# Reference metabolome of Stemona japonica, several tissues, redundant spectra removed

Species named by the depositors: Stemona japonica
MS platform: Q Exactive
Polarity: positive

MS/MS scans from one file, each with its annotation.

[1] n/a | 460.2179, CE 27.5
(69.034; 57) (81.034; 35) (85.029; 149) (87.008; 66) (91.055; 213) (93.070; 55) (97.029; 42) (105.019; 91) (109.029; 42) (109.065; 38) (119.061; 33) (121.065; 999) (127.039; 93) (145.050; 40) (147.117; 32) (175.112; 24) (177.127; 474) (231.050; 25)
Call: C21H34NO10+; most likely C21H30O10 as [M+NH4]+. No structure assigned.
Peak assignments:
- 69.034: C4H5O+
- 85.029: C4H5O2+
- 87.008: C3H3O3+
- 91.055: C7H7+
- 93.070: C7H9+
- 97.029: C5H5O2+
- 105.019: C3H5O4+
- 109.029: C6H5O2+
- 121.065: C8H9O+
- 127.039: C6H7O3+
- 145.050: C6H9O4+
- 177.127: C12H17O+

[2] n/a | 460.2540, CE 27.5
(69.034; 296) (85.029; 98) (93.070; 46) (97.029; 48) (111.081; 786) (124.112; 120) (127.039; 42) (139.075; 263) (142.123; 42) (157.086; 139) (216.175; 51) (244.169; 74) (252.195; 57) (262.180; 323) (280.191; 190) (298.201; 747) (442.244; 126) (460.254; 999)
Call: Composition C22H38NO9+; not identified further.
Peak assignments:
- 69.034: C4H5O+
- 85.029: C4H5O2+
- 93.070: C7H9+
- 97.029: C5H5O2+
- 111.081: C7H11O+
- 124.112: C8H14N+
- 127.039: C6H7O3+
- 139.075: C8H11O2+
- 142.123: C8H16NO+
- 157.086: C8H13O3+
- 216.175: C15H22N+
- 244.169: C16H22NO+
- 252.195: C15H26NO2+
- 262.180: C16H24NO2+
- 280.191: C16H26NO3+
- 298.201: C16H28NO4+
- 442.244: C22H36NO8+ (loss of H2O)
- 460.254: C22H38NO9+ precursor

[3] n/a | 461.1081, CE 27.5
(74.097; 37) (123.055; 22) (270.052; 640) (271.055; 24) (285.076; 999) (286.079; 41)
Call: Composition C22H21O11+; not identified further.
Peak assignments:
- 270.052: C15H10O5+•
- 285.076: C16H13O5+

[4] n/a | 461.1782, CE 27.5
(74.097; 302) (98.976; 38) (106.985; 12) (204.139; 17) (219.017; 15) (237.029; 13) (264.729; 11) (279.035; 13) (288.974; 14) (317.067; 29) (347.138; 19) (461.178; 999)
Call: Unknown.

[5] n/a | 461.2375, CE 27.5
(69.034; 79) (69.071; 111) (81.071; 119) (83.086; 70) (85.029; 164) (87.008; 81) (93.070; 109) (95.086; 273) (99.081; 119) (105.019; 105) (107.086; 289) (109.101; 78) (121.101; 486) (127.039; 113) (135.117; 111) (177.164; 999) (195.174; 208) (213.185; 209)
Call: Composition C22H37O10+; not identified further.
Peak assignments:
- 69.034: C4H5O+
- 69.071: C5H9+
- 81.071: C6H9+
- 83.086: C6H11+
- 85.029: C4H5O2+
- 87.008: C3H3O3+
- 93.070: C7H9+
- 95.086: C7H11+
- 99.081: C6H11O+
- 105.019: C3H5O4+
- 107.086: C8H11+
- 109.101: C8H13+
- 121.101: C9H13+
- 127.039: C6H7O3+
- 135.117: C10H15+
- 177.164: C13H21+
- 195.174: C13H23O+
- 213.185: C13H25O2+

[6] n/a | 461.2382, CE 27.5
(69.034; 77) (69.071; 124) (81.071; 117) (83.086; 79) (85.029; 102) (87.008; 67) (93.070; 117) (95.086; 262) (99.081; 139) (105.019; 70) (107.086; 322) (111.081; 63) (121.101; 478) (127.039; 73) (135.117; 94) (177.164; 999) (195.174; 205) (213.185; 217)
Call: Composition C22H37O10+; not identified further.
Peak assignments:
- 69.034: C4H5O+
- 69.071: C5H9+
- 81.071: C6H9+
- 83.086: C6H11+
- 85.029: C4H5O2+
- 87.008: C3H3O3+
- 93.070: C7H9+
- 95.086: C7H11+
- 99.081: C6H11O+
- 105.019: C3H5O4+
- 107.086: C8H11+
- 111.081: C7H11O+
- 121.101: C9H13+
- 127.039: C6H7O3+
- 135.117: C10H15+
- 177.164: C13H21+
- 195.174: C13H23O+
- 213.185: C13H25O2+

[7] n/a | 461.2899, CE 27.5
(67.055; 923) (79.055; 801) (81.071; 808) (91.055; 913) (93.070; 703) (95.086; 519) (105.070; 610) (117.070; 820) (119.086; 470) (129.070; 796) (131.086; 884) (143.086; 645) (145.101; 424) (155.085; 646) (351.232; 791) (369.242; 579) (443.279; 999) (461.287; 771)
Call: Composition C27H41O6+; not identified further.
Peak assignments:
- 67.055: C5H7+
- 79.055: C6H7+
- 81.071: C6H9+
- 91.055: C7H7+
- 93.070: C7H9+
- 95.086: C7H11+
- 105.070: C8H9+
- 117.070: C9H9+
- 119.086: C9H11+
- 129.070: C10H9+
- 131.086: C10H11+
- 143.086: C11H11+
- 145.101: C11H13+
- 155.085: C12H11+
- 351.232: C24H31O2+
- 369.242: C24H33O3+ (loss of C3H8O3)
- 443.279: C27H39O5+ (loss of H2O)
- 461.287: C27H41O6+ precursor

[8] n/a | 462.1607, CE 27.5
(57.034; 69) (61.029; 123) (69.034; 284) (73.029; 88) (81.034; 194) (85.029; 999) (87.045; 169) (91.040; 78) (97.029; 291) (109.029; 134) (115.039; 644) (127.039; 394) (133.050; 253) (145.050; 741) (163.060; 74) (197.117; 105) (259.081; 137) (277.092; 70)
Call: C19H28NO12+; most likely C19H24O12 as [M+NH4]+. No structure assigned.
Peak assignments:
- 57.034: C3H5O+
- 61.029: C2H5O2+
- 69.034: C4H5O+
- 73.029: C3H5O2+
- 81.034: C5H5O+
- 85.029: C4H5O2+
- 87.045: C4H7O2+
- 91.040: C3H7O3+
- 97.029: C5H5O2+
- 109.029: C6H5O2+
- 115.039: C5H7O3+
- 127.039: C6H7O3+
- 133.050: C5H9O4+
- 145.050: C6H9O4+
- 163.060: C6H11O5+
- 197.117: C11H17O3+
- 259.081: C11H15O7+
- 277.092: C11H17O8+

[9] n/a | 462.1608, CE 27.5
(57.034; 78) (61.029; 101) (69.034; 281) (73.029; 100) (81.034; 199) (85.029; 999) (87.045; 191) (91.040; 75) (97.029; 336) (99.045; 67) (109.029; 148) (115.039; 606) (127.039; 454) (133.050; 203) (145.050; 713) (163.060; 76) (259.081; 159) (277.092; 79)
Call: C19H28NO12+; most likely C19H24O12 as [M+NH4]+. No structure assigned.
Peak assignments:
- 57.034: C3H5O+
- 61.029: C2H5O2+
- 69.034: C4H5O+
- 73.029: C3H5O2+
- 81.034: C5H5O+
- 85.029: C4H5O2+
- 87.045: C4H7O2+
- 91.040: C3H7O3+
- 97.029: C5H5O2+
- 99.045: C5H7O2+
- 109.029: C6H5O2+
- 115.039: C5H7O3+
- 127.039: C6H7O3+
- 133.050: C5H9O4+
- 145.050: C6H9O4+
- 163.060: C6H11O5+
- 259.081: C11H15O7+
- 277.092: C11H17O8+

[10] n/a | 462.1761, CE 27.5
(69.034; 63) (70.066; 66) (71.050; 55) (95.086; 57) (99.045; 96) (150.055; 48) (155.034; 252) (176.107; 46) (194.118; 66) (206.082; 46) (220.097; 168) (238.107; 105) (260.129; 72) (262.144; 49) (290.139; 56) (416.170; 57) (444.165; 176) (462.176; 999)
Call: Composition C23H28NO9+; not identified further.
Peak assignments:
- 69.034: C4H5O+
- 70.066: C4H8N+
- 71.050: C4H7O+
- 95.086: C7H11+
- 99.045: C5H7O2+
- 150.055: C8H8NO2+
- 155.034: C7H7O4+
- 176.107: C11H14NO+
- 194.118: C11H16NO2+
- 206.082: C11H12NO3+
- 220.097: C12H14NO3+
- 238.107: C12H16NO4+
- 260.129: C15H18NO3+
- 262.144: C15H20NO3+
- 290.139: C16H20NO4+
- 416.170: C22H26NO7+ (loss of CH2O2)
- 444.165: C23H26NO8+ (loss of H2O)
- 462.176: C23H28NO9+ precursor

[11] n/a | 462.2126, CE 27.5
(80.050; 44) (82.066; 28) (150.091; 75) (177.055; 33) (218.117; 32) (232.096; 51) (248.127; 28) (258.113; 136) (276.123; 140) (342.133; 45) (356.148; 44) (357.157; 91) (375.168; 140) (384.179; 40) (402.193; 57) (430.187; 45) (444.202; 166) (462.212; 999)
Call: C24H32NO8+; most likely C24H31NO8 as [M+H]+. No structure assigned.
Peak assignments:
- 80.050: C5H6N+
- 82.066: C5H8N+
- 150.091: C9H12NO+
- 177.055: C10H9O3+
- 218.117: C13H16NO2+
- 232.096: C13H14NO3+
- 248.127: C14H18NO3+
- 258.113: C15H16NO3+
- 276.123: C15H18NO4+
- 342.133: C19H20NO5+
- 356.148: C20H22NO5+
- 357.157: C20H23NO5+•
- 375.168: C20H25NO6+•
- 384.179: C22H26NO5+ (loss of C2H6O3)
- 430.187: C23H28NO7+ (loss of CH4O)
- 444.202: C24H30NO7+ (loss of H2O)
- 462.212: C24H32NO8+ precursor

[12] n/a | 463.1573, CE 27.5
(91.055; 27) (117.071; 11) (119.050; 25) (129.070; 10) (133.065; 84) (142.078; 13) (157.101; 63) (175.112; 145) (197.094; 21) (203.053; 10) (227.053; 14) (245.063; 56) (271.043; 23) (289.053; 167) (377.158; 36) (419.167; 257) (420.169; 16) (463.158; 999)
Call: C21H28NaO10+; most likely C21H28O10 as [M+Na]+. No structure assigned.
Peak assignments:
- 91.055: C7H7+
- 117.071: C9H9+
- 119.050: C8H7O+
- 133.065: C9H9O+
- 157.101: C12H13+
- 175.112: C12H15O+
- 197.094: C12H14NaO+
- 227.053: C8H12NaO6+
- 245.063: C8H14NaO7+
- 271.043: C9H12NaO8+
- 289.053: C9H14NaO9+
- 377.158: C18H26NaO7+ (loss of C3H2O3)
- 419.167: C20H28NaO8+ (loss of CO2)
- 463.158: C21H28NaO10+ precursor

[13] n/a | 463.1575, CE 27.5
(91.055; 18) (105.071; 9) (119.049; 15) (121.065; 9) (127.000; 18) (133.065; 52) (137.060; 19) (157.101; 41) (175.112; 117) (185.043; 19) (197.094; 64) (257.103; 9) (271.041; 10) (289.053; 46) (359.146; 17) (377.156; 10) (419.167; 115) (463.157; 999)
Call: C21H28NaO10+; most likely C21H28O10 as [M+Na]+. No structure assigned.
Peak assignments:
- 91.055: C7H7+
- 105.071: C8H9+
- 119.049: C8H7O+
- 121.065: C8H9O+
- 127.000: C3H4NaO4+
- 133.065: C9H9O+
- 137.060: C8H9O2+
- 157.101: C12H13+
- 175.112: C12H15O+
- 185.043: C6H10NaO5+
- 197.094: C12H14NaO+
- 289.053: C9H14NaO9+
- 359.146: C18H24NaO6+
- 377.156: C18H26NaO7+ (loss of C3H2O3)
- 419.167: C20H28NaO8+ (loss of CO2)
- 463.157: C21H28NaO10+ precursor

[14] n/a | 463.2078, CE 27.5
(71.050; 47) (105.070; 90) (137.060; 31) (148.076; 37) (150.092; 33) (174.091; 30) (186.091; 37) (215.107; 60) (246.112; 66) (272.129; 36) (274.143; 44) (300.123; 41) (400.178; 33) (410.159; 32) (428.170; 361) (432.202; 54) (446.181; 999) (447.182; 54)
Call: C23H31N2O8+; most likely C23H27NO8 as [M+NH4]+. No structure assigned.
Peak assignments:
- 71.050: C4H7O+
- 105.070: C8H9+
- 215.107: C14H15O2+
- 246.112: C14H16NO3+
- 274.143: C16H20NO3+
- 300.123: C17H18NO4+
- 428.170: C23H26NO7+ (loss of H2O + NH3)
- 446.181: C23H28NO8+ (loss of NH3)

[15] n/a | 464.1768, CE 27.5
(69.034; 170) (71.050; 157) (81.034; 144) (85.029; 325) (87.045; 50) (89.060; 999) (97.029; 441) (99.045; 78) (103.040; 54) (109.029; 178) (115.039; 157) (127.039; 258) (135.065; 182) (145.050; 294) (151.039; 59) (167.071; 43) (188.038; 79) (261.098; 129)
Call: C19H30NO12+; most likely C19H26O12 as [M+NH4]+. No structure assigned. Class: Tannins.
Peak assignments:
- 69.034: C4H5O+
- 71.050: C4H7O+
- 81.034: C5H5O+
- 85.029: C4H5O2+
- 87.045: C4H7O2+
- 89.060: C4H9O2+
- 97.029: C5H5O2+
- 99.045: C5H7O2+
- 103.040: C4H7O3+
- 109.029: C6H5O2+
- 115.039: C5H7O3+
- 127.039: C6H7O3+
- 135.065: C5H11O4+
- 145.050: C6H9O4+
- 151.039: C8H7O3+
- 167.071: C9H11O3+
- 261.098: C11H17O7+

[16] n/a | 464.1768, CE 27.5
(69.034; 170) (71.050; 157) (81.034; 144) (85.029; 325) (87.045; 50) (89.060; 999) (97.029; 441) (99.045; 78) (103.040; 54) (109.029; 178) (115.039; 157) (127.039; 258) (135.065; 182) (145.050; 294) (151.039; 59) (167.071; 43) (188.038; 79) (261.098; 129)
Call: C19H30NO12+; most likely C19H26O12 as [M+NH4]+. No structure assigned. Class: Tannins.
Peak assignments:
- 69.034: C4H5O+
- 71.050: C4H7O+
- 81.034: C5H5O+
- 85.029: C4H5O2+
- 87.045: C4H7O2+
- 89.060: C4H9O2+
- 97.029: C5H5O2+
- 99.045: C5H7O2+
- 103.040: C4H7O3+
- 109.029: C6H5O2+
- 115.039: C5H7O3+
- 127.039: C6H7O3+
- 135.065: C5H11O4+
- 145.050: C6H9O4+
- 151.039: C8H7O3+
- 167.071: C9H11O3+
- 261.098: C11H17O7+

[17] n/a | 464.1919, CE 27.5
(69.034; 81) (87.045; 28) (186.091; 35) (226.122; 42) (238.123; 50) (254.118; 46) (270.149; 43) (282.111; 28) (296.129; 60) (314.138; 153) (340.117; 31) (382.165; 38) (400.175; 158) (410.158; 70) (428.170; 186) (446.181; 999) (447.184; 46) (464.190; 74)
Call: C23H30NO9+; most likely C23H29NO9 as [M+H]+. No structure assigned.
Peak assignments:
- 69.034: C4H5O+
- 226.122: C15H16NO+
- 238.123: C16H16NO+
- 254.118: C16H16NO2+
- 270.149: C17H20NO2+
- 296.129: C18H18NO3+
- 314.138: C18H20NO4+
- 400.175: C22H26NO6+ (loss of CH2O2 + H2O)
- 410.158: C23H24NO6+ (loss of 3 H2O)
- 428.170: C23H26NO7+ (loss of 2 H2O)
- 446.181: C23H28NO8+ (loss of H2O)
- 464.190: C23H30NO9+ precursor

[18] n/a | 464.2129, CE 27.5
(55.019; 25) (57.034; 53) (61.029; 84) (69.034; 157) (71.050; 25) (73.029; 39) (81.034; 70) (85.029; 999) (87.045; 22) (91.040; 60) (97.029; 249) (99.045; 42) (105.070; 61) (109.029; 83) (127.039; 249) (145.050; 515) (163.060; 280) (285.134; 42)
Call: C20H34NO11+; most likely C20H30O11 as [M+NH4]+. No structure assigned.
Peak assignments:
- 57.034: C3H5O+
- 61.029: C2H5O2+
- 69.034: C4H5O+
- 81.034: C5H5O+
- 85.029: C4H5O2+
- 91.040: C3H7O3+
- 97.029: C5H5O2+
- 99.045: C5H7O2+
- 105.070: C8H9+
- 109.029: C6H5O2+
- 127.039: C6H7O3+
- 145.050: C6H9O4+
- 163.060: C6H11O5+
- 285.134: C14H21O6+
Structure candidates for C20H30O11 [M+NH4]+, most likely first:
- OCC1OC(OCC2OC(OCCc3ccccc3)C(O)C(O)C2O)C(O)C(O)C1O 0.13
- Phenethyl sophoroside, OCC1OC(OC2C(OCCc3ccccc3)OC(CO)C(O)C2O)C(O)C(O)C1O 0.07
- something else 0.80

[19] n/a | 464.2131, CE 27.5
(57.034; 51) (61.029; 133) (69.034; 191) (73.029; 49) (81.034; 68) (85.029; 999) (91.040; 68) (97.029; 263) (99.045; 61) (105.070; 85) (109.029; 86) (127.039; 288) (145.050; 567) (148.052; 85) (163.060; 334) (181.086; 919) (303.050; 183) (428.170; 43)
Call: C20H34NO11+; most likely C20H30O11 as [M+NH4]+. No structure assigned.
Peak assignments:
- 57.034: C3H5O+
- 61.029: C2H5O2+
- 69.034: C4H5O+
- 73.029: C3H5O2+
- 81.034: C5H5O+
- 85.029: C4H5O2+
- 91.040: C3H7O3+
- 97.029: C5H5O2+
- 99.045: C5H7O2+
- 105.070: C8H9+
- 109.029: C6H5O2+
- 127.039: C6H7O3+
- 145.050: C6H9O4+
- 163.060: C6H11O5+
- 181.086: C10H13O3+
Structure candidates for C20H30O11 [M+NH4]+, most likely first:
- OCC1OC(OCC2OC(OCCc3ccccc3)C(O)C(O)C2O)C(O)C(O)C1O 0.13
- Phenethyl sophoroside, OCC1OC(OC2C(OCCc3ccccc3)OC(CO)C(O)C2O)C(O)C(O)C1O 0.07
- something else 0.80

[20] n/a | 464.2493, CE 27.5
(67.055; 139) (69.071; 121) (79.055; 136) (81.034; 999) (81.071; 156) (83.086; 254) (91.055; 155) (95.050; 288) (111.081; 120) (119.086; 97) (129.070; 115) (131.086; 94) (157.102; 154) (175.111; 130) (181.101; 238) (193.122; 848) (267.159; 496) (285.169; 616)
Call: C21H38NO10+; most likely C21H34O10 as [M+NH4]+. No structure assigned.
Peak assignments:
- 67.055: C5H7+
- 69.071: C5H9+
- 79.055: C6H7+
- 81.034: C5H5O+
- 81.071: C6H9+
- 83.086: C6H11+
- 91.055: C7H7+
- 95.050: C6H7O+
- 111.081: C7H11O+
- 119.086: C9H11+
- 129.070: C10H9+
- 131.086: C10H11+
- 157.102: C12H13+
- 175.111: C12H15O+
- 181.101: C14H13+
- 193.122: C12H17O2+
- 267.159: C15H23O4+
- 285.169: C15H25O5+
